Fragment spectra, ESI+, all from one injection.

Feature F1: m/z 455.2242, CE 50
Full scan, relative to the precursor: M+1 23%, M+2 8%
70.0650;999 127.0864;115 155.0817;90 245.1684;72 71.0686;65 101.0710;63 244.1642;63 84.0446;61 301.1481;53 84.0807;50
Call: Fragments: 155.0817 C7H11N2O2+, 127.0864 C6H11N2O+, 101.0710 C4H9N2O+, 84.0807 C5H10N+, 84.0446 C4H6NO+, 70.0650 C4H8N+. Likely formula C19H30N6O7 ([M+H]+, ion C19H31N6O7+). Likely class: Polypeptides. Retention 9.3 min.
Chance of each structure for C19H30N6O7 [M+H]+: 0.12 NC(=O)CCC(NC(=O)C1CCCN1C(=O)CNC(=O)C1CCCN1)C(=O)NCC(=O)O; 0.09 NCC(=O)N1CCCC1C(=O)N1CCCC1C(=O)NC(CCC(N)=O)C(=O)NCC(=O)O (in silico); 0.79 not listed

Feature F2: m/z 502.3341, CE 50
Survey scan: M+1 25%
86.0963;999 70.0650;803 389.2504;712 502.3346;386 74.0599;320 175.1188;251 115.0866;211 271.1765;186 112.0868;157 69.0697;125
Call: Likely formula C22H43N7O6 ([M+H]+, ion C22H44N7O6+). Retention 9.3 min.

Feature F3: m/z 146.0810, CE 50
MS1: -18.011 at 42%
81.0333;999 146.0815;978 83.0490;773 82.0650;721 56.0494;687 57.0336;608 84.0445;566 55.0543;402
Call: Assigned ions: 84.0445 C4H6NO+, 83.0490 C5H7O+, 82.0650 C5H8N+, 81.0333 C5H5O+, 57.0336 C3H5O+, 56.0494 C3H6N+. Ion formula C6H12NO3+; adduct and structure open. Retention 9.3 min.

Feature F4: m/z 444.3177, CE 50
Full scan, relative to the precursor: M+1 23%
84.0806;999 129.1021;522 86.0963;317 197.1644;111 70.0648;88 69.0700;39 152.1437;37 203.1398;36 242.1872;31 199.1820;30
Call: Peaks explained: 129.1021 C6H13N2O+, 84.0806 C5H10N+. Likely formula C21H41N5O5 ([M+H]+, ion C21H42N5O5+). Retention 9.4 min.

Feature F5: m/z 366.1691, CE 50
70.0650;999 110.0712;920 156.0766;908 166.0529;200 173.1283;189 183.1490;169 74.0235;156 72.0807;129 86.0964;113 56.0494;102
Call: Likely formula C14H27N3O6S ([M+H]+, ion C14H28N3O6S+). Likely class: Polypeptides. Retention 9.4 min.
Chance of each structure for C14H27N3O6S [M+H]+: 0.18 CC(C)C(NC(=O)C(N)C(C)O)C(=O)NC(CCS(C)=O)C(=O)O (in silico); 0.82 not listed

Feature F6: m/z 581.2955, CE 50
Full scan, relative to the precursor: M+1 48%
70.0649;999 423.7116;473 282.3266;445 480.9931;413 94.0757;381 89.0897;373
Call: Unknown. Retention 9.4 min.

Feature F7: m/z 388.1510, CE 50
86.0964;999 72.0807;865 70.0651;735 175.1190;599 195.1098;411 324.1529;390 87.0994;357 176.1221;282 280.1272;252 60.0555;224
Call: Likely formula C14H27N3O6S ([M+Na]+, ion C14H27N3NaO6S+). Retention 9.4 min.

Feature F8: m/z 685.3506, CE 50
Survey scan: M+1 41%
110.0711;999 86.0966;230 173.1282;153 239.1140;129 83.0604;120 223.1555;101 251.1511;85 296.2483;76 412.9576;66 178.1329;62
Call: Likely formula C29H48N8O11 ([M+H]+, ion C29H49N8O11+). Likely class: Peptidomimetics. Retention 9.4 min.

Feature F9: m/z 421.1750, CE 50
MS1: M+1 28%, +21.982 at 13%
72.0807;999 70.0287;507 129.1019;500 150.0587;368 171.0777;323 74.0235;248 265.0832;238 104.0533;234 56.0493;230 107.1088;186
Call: Fragment formulas: 150.0587 C5H12NO2S+, 129.1019 C6H13N2O+, 72.0807 C4H10N+, 70.0287 C3H4NO+. Likely formula C16H28N4O7S ([M+H]+, ion C16H29N4O7S+). Retention 9.4 min.
Chance of each structure for C16H28N4O7S [M+H]+: 0.10 CSCCC(NC(=O)C(CC(=O)O)NC(=O)C(NC(=O)CN)C(C)C)C(=O)O (in silico); 0.90 not listed

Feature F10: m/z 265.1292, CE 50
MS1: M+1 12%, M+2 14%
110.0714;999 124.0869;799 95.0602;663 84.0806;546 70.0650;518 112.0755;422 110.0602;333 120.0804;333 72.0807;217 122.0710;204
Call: Tentative composition C12H17N4O3+. Retention 9.4 min.

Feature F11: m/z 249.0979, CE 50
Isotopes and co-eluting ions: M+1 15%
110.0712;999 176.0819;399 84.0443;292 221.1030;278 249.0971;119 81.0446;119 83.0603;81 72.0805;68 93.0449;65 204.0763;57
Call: Ion formula C11H13N4O3+; adduct and structure open. Likely class: Carboxylic acids and derivatives. May be an in-source fragment. Retention 9.4 min.

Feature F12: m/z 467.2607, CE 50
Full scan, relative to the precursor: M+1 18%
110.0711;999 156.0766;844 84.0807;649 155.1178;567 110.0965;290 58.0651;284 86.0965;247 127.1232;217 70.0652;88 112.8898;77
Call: Peaks explained: 156.0766 C6H10N3O2+, 110.0711 C5H8N3+. Formula C21H34N6O6 ([M+H]+), rings plus double bonds: 8. No structure assigned. Retention 9.5 min.

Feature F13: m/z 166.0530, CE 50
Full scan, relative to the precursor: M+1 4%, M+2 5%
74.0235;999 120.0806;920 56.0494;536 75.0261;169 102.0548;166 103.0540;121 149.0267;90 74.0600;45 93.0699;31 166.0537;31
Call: Peaks explained: 149.0267 C5H9O3S+, 102.0548 C4H8NO2+, 74.0235 C2H4NO2+, 56.0494 C3H6N+. Ion formula C5H12NO3S+; adduct and structure open. Likely class: Carboxylic acids and derivatives. Retention 9.5 min.

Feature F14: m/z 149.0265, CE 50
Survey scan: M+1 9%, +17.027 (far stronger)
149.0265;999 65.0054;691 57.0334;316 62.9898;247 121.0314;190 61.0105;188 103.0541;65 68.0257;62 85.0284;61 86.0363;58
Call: Fragment formulas: 121.0314 C4H9O2S+, 65.0054 CH5OS+, 62.9898 CH3OS+, 57.0334 C3H5O+. Ion formula C5H9O3S+; adduct and structure open. Retention 9.5 min.

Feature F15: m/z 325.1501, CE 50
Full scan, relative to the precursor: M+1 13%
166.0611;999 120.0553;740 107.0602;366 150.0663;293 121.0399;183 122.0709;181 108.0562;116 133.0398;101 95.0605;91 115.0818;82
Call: Ion formula C14H21N4O5+; adduct and structure open. Retention 9.5 min.

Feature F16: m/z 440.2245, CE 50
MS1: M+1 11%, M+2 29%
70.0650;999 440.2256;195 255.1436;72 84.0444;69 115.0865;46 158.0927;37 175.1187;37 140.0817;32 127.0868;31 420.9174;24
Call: Main product ions: 115.0865 C5H11N2O+, 84.0444 C4H6NO+, 70.0650 C4H8N+. Likely formula C18H29N7O6 ([M+H]+, ion C18H30N7O6+). Likely class: Polypeptides. Retention 9.5 min.
Chance of each structure for C18H29N7O6 [M+H]+: 0.16 N=C(N)NCCCC(NC(=O)C1CCCN1C(=O)CNC(=O)C1CCC(=O)N1)C(=O)O (in silico); 0.84 not listed

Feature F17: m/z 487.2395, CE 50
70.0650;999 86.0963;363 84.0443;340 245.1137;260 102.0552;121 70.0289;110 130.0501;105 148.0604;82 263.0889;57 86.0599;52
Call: Likely formula C21H34N4O9 ([M+H]+, ion C21H35N4O9+). Likely class: Polypeptides. Retention 9.5 min.

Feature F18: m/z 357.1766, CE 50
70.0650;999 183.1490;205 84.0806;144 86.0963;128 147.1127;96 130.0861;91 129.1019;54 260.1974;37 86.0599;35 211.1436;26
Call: Fragments: 183.1490 C10H19N2O+, 86.0963 C5H12N+, 84.0806 C5H10N+, 70.0650 C4H8N+. Likely formula C15H24N4O6 ([M+H]+, ion C15H25N4O6+). Retention 9.5 min.
Chance of each structure for C15H24N4O6 [M+H]+: 0.18 CC(NC(=O)C1CCCN1C(=O)CNC(=O)C1CC(O)CN1)C(=O)O (in silico); 0.82 not listed

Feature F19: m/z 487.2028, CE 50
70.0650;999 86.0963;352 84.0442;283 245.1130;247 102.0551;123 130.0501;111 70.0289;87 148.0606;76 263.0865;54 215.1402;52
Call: Assigned ions: 86.0963 C5H12N+, 84.0442 C4H6NO+, 70.0650 C4H8N+. Likely formula C20H30N4O10 ([M+H]+, ion C20H31N4O10+). Retention 9.5 min.
Chance of each structure for C20H30N4O10 [M+H]+: 0.07 CCC(C)C(NC(=O)C1CCC(=O)N1)C(=O)NC(CC(=O)O)C(=O)NC(CCC(=O)O)C(=O)O (in silico); 0.05 CC(C)CC(NC(=O)C1CCC(=O)N1)C(=O)NC(CC(=O)O)C(=O)NC(CCC(=O)O)C(=O)O (in silico); 0.88 not listed

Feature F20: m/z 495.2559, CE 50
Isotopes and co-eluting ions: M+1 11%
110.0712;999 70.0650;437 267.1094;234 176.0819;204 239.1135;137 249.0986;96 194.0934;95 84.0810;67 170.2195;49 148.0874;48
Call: Main product ions: 267.1094 C11H15N4O4+, 176.0819 C9H10N3O+, 110.0712 C5H8N3+, 70.0650 C4H8N+. Ion formula C22H35N6O7+; adduct and structure open. Likely class: Polypeptides. Retention 9.5 min.

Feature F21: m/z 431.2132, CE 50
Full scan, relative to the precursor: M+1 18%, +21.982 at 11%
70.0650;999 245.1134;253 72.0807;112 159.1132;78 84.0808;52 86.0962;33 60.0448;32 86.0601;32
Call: Likely formula C18H30N4O8 ([M+H]+, ion C18H31N4O8+). Retention 9.6 min.
Chance of each structure for C18H30N4O8 [M+H]+: 0.15 CC(C)C(NC(=O)C(N)CO)C(=O)N1CCCC1C(=O)NC(CCC(=O)O)C(=O)O (in silico); 0.85 not listed

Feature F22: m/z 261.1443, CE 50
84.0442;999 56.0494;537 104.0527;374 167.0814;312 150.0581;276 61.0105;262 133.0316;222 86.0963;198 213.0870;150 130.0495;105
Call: Ion formula C11H21N2O5+; adduct and structure open. Likely class: Carboxylic acids and derivatives. May be an in-source fragment. Retention 9.6 min.

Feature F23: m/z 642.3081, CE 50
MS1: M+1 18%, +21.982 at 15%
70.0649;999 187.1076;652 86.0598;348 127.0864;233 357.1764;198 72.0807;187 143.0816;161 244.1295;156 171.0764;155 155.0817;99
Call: Likely formula C27H43N7O11 ([M+H]+, ion C27H44N7O11+). Retention 9.6 min.

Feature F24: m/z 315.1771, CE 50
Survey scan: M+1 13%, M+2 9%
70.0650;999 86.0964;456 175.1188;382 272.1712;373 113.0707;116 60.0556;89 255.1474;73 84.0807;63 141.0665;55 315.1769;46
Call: Likely formula C12H22N6O4 ([M+H]+, ion C12H23N6O4+). Likely class: Polypeptides. Retention 9.6 min.

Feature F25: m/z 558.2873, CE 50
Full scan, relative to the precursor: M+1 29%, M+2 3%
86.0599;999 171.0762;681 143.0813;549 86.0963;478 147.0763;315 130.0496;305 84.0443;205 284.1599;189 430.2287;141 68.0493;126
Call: Likely formula C23H39N7O9 ([M+H]+, ion C23H40N7O9+). Retention 9.6 min.

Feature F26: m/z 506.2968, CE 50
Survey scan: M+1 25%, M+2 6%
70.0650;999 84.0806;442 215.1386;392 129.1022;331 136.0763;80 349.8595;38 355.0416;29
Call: Peaks explained: 84.0806 C5H10N+, 70.0650 C4H8N+. Likely formula C25H39N5O6 ([M+H]+, ion C25H40N5O6+). Likely class: Polypeptides. Retention 9.6 min.
Chance of each structure for C25H39N5O6 [M+H]+: 0.10 CC(C)C(NC(=O)C1CCCN1C(=O)C(Cc1ccc(O)cc1)NC(=O)C(N)CCCCN)C(=O)O (in silico); 0.06 CC(C)C(NC(=O)C1CCCN1C(=O)C(CCCCN)NC(=O)C(N)Cc1ccc(O)cc1)C(=O)O (in silico); 0.84 not listed

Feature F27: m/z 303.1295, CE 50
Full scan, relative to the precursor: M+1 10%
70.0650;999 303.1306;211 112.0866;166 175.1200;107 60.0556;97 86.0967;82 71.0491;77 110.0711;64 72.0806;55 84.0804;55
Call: Likely formula C11H18N4O6 ([M+H]+, ion C11H19N4O6+). Likely class: Carboxylic acids and derivatives. Retention 9.6 min.
Chance of each structure for C11H18N4O6 [M+H]+: 0.08 N=C(N)NCCCC(NC(=O)C(=O)CCC(=O)O)C(=O)O (in silico); 0.08 N=C(N)NCCCC(NC(=O)CCC(=O)C(=O)O)C(=O)O (in silico); 0.03 NC(N)=NCCCC(N)C(=O)OC(=O)CCC(=O)C(=O)O; 0.81 not listed

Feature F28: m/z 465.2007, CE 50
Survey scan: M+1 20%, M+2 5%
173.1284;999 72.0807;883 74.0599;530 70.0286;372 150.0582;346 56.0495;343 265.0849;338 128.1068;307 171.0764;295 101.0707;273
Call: Likely formula C18H32N4O8S ([M+H]+, ion C18H33N4O8S+). Likely class: Carboxylic acids and derivatives. Retention 9.6 min.
Chance of each structure for C18H32N4O8S [M+H]+: 0.06 CSCCC(NC(=O)C(CC(=O)O)NC(=O)C(NC(=O)C(N)C(C)O)C(C)C)C(=O)O (in silico); 0.05 CSCCC(NC(=O)CC(NC(=O)C(NC(=O)C(N)C(C)O)C(C)C)C(=O)O)C(=O)O (in silico); 0.89 not listed

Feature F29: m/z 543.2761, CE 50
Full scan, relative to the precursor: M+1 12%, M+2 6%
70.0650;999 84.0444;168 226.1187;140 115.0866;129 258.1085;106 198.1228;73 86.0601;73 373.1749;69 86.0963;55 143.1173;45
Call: Likely formula C23H38N6O9 ([M+H]+, ion C23H39N6O9+). Retention 9.6 min.

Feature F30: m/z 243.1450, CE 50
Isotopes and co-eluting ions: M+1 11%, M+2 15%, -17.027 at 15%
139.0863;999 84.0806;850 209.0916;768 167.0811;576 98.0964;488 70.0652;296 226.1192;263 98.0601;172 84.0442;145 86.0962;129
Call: Peaks explained: 226.1192 C10H16N3O3+, 167.0811 C8H11N2O2+, 139.0863 C7H11N2O+, 98.0964 C6H12N+, 84.0806 C5H10N+, 70.0652 C4H8N+. Ion formula C10H19N4O3+; adduct and structure open. Likely class: Carboxylic acids and derivatives. Retention 9.7 min.
Chance of each structure for C10H18N4O3 [M+H]+: 0.20 2-amino-N-(2-oxoazepan-3-yl)butanediamide, NC(=O)CC(N)C(=O)NC1CCCCNC1=O; 0.80 not listed

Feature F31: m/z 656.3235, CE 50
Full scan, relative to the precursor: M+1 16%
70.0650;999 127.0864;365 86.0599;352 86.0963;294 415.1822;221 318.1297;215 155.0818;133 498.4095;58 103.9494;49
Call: Likely formula C28H45N7O11 ([M+H]+, ion C28H46N7O11+). Retention 9.7 min.

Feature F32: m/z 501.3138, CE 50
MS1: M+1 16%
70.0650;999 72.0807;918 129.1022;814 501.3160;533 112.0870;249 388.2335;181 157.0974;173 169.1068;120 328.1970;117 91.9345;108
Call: Main product ions: 129.1022 C6H13N2O+, 112.0870 C5H10N3+, 72.0807 C4H10N+, 70.0650 C4H8N+. Likely formula C21H40N8O6 ([M+H]+, ion C21H41N8O6+). Likely class: Polypeptides. Retention 9.7 min.

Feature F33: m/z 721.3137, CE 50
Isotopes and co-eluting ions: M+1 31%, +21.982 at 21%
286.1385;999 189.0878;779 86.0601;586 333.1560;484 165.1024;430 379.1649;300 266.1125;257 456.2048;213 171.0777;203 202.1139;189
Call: Formula C32H45FN8O8S ([M+H]+), rings plus double bonds: 14. No structure assigned. Retention 9.7 min.

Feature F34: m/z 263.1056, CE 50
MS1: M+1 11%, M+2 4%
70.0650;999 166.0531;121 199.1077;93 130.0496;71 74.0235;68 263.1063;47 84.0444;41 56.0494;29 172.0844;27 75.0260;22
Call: Main product ions: 199.1077 C9H15N2O3+, 166.0531 C5H12NO3S+, 130.0496 C5H8NO3+, 84.0444 C4H6NO+, 74.0235 C2H4NO2+, 70.0650 C4H8N+. Likely formula C10H18N2O4S ([M+H]+, ion C10H19N2O4S+). Likely class: Carboxylic acids and derivatives. Retention 9.7 min.
Chance of each structure for C10H18N2O4S [M+H]+: 0.21 CS(=O)CCC(NC(=O)C1CCCN1)C(=O)O (in silico); 0.79 not listed

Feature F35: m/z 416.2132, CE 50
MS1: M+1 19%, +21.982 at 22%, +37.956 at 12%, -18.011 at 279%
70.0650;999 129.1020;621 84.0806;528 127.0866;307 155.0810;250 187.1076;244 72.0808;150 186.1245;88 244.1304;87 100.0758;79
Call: Likely formula C17H29N5O7 ([M+H]+, ion C17H30N5O7+). Retention 9.7 min.

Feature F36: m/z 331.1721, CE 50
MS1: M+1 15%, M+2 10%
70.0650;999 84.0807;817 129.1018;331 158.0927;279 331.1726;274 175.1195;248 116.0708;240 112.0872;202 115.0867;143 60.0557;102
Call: Peaks explained: 175.1195 C6H15N4O2+, 158.0927 C6H12N3O2+, 129.1018 C6H13N2O+, 116.0708 C5H10NO2+, 84.0807 C5H10N+, 70.0650 C4H8N+. Likely formula C12H22N6O5 ([M+H]+, ion C12H23N6O5+). Likely class: Carboxylic acids and derivatives. Retention 9.7 min.

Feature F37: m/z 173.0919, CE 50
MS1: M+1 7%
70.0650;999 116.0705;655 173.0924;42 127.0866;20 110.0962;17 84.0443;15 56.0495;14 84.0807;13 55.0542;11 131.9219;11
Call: [M+H]+ of C7H12N2O3: Glycyl-L-proline, NCC(=O)N1CCCC1C(=O)O, or an isomer much like it. Likely class: Carboxylic acids and derivatives. Retention 9.8 min.
Chance of each structure for C7H12N2O3 [M+H]+: 0.95 Glycyl-L-proline, NCC(=O)N1CCCC1C(=O)O; 0.05 not listed

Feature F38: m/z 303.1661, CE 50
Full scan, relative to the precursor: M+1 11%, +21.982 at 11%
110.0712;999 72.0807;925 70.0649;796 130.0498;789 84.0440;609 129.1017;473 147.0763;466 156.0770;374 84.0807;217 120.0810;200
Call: Likely formula C12H22N4O5 ([M+H]+, ion C12H23N4O5+). Retention 9.8 min.
Chance of each structure for C12H22N4O5 [M+H]+: 0.34 Gly-Val-Gln, CC(C)C(NC(=O)CN)C(=O)NC(CCC(N)=O)C(=O)O; 0.05 Val-Gly-Gln, CC(C)C(N)C(=O)NCC(=O)NC(CCC(N)=O)C(=O)O; 0.61 not listed

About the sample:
Source: Escherichia coli
MS platform: Thermo Orbitrap Exploris 240
Strain: clinical isolate
Material: culture supernatant
Time: 2 h
Dose: 4x MIC
Study: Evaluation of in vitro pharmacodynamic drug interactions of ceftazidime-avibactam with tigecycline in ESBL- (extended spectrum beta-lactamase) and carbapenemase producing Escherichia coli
